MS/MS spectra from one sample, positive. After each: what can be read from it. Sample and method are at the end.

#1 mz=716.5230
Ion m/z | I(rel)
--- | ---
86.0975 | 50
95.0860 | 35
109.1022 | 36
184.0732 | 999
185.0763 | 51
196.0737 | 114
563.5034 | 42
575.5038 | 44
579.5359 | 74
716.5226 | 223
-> The ion is C39H75NO8P+. Class: Glycerophospholipids. (p = 0.98). Observed at 18.0 min.
Assigned peaks: 184.0732: C5H15NO4P+; 196.0737: C6H15NO4P+; 563.5034: C36H67O4+; 575.5038: C37H67O4+; 579.5359: C37H71O4+; 716.5226: C39H75NO8P+ (precursor)

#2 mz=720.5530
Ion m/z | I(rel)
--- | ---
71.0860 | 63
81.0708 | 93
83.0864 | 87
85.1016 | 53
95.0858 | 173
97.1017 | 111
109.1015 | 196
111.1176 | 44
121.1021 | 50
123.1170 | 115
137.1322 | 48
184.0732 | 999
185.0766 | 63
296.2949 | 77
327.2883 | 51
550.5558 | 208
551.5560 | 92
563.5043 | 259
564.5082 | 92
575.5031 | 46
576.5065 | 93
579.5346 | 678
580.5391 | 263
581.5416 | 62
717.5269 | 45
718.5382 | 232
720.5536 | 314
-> The ion is C39H79NO8P+. Class: Glycerophospholipids. (p = 1.00). Observed at 17.1 min.
Assigned peaks: 71.0860: C5H11+; 81.0708: C6H9+; 83.0864: C6H11+; 85.1016: C6H13+; 95.0858: C7H11+; 97.1017: C7H13+; 109.1015: C8H13+; 111.1176: C8H15+; 121.1021: C9H13+; 123.1170: C9H15+; 137.1322: C10H17+; 184.0732: C5H15NO4P+; 296.2949: C19H38NO+; 327.2883: C20H39O3+; 550.5558: C36H72NO2+; 563.5043: C36H67O4+; 575.5031: C37H67O4+; 579.5346: C37H71O4+; 720.5536: C39H79NO8P+ (precursor)

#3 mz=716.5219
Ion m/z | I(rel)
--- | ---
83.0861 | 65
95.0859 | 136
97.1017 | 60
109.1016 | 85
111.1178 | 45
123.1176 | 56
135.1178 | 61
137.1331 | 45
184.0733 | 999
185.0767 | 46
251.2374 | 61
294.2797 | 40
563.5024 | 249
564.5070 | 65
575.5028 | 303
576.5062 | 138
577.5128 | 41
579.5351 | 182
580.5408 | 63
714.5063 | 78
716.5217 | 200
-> The ion is C39H75NO8P+. Class: Glycerophospholipids. (p = 1.00). Observed at 17.1 min.
Assigned peaks: 83.0861: C6H11+; 95.0859: C7H11+; 97.1017: C7H13+; 109.1016: C8H13+; 111.1178: C8H15+; 123.1176: C9H15+; 135.1178: C10H15+; 137.1331: C10H17+; 184.0733: C5H15NO4P+; 251.2374: C17H31O+; 294.2797: C19H36NO+; 563.5024: C36H67O4+; 575.5028: C37H67O4+; 579.5351: C37H71O4+; 716.5217: C39H75NO8P+ (precursor)

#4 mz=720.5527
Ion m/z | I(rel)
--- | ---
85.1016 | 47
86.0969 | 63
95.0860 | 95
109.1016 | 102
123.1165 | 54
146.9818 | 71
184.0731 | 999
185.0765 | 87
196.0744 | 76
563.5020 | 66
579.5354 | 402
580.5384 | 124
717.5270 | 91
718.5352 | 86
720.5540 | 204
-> The ion is C39H79NO8P+. Class: Glycerophospholipids. (p = 0.99). Observed at 18.1 min.
Assigned peaks: 85.1016: C6H13+; 86.0969: C5H12N+; 95.0860: C7H11+; 109.1016: C8H13+; 123.1165: C9H15+; 184.0731: C5H15NO4P+; 563.5020: C36H67O4+; 579.5354: C37H71O4+; 720.5540: C39H79NO8P+ (precursor)

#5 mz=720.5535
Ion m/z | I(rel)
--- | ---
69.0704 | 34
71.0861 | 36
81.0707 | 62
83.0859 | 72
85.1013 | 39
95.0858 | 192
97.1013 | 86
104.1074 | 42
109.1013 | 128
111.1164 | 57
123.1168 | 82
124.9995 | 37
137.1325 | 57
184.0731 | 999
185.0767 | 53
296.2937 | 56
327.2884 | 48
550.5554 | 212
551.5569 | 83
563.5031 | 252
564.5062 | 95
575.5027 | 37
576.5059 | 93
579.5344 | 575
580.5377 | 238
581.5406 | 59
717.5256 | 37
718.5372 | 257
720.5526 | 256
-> The ion is C39H79NO8P+. Class: Glycerophospholipids. (p = 1.00). Observed at 17.0 min.
Assigned peaks: 81.0707: C6H9+; 83.0859: C6H11+; 95.0858: C7H11+; 97.1013: C7H13+; 104.1074: C5H14NO+; 109.1013: C8H13+; 111.1164: C8H15+; 123.1168: C9H15+; 137.1325: C10H17+; 184.0731: C5H15NO4P+; 296.2937: C19H38NO+; 327.2884: C20H39O3+; 550.5554: C36H72NO2+; 563.5031: C36H67O4+; 579.5344: C37H71O4+; 720.5526: C39H79NO8P+ (precursor)

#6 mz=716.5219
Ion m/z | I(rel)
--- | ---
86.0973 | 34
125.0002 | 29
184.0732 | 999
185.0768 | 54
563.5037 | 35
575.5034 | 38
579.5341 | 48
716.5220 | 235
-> The ion is C39H75NO8P+. Class: Glycerophospholipids. (p = 0.98). Observed at 17.4 min.
Assigned peaks: 184.0732: C5H15NO4P+; 579.5341: C37H71O4+; 716.5220: C39H75NO8P+ (precursor)

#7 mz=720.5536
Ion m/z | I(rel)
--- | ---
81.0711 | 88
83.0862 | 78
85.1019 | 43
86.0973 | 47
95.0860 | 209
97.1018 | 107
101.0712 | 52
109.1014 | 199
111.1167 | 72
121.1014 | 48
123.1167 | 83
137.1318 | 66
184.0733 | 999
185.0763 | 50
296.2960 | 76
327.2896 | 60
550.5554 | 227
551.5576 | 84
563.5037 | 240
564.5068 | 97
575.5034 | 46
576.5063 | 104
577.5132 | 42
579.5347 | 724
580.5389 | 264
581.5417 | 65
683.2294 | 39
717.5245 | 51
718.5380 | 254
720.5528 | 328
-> The ion is C39H79NO8P+. Class: Glycerophospholipids. (p = 1.00). Observed at 17.1 min.
Assigned peaks: 83.0862: C6H11+; 85.1019: C6H13+; 86.0973: C5H12N+; 95.0860: C7H11+; 97.1018: C7H13+; 109.1014: C8H13+; 111.1167: C8H15+; 121.1014: C9H13+; 123.1167: C9H15+; 137.1318: C10H17+; 184.0733: C5H15NO4P+; 296.2960: C19H38NO+; 327.2896: C20H39O3+; 550.5554: C36H72NO2+; 563.5037: C36H67O4+; 575.5034: C37H67O4+; 579.5347: C37H71O4+; 720.5528: C39H79NO8P+ (precursor)

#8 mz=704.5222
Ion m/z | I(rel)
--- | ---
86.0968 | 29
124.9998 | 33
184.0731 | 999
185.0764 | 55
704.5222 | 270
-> Level 3: PC 30:1 | C38H74NO8P | [M+H]+. Only the total of carbons and double bonds is known. Observed at 18.0 min.
Assigned peaks: 184.0731: C5H15NO4P+; 704.5222: C38H75NO8P+ (precursor)

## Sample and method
Organism or sample type: Ianthella (sponge)
Run details: material: frozen sponge tissue; extract: dichloromethane-methanol (1:1); setting: Guam; method: C18 reversed phase, positive ESI, Bruker ImpactII Qq-TOF
Data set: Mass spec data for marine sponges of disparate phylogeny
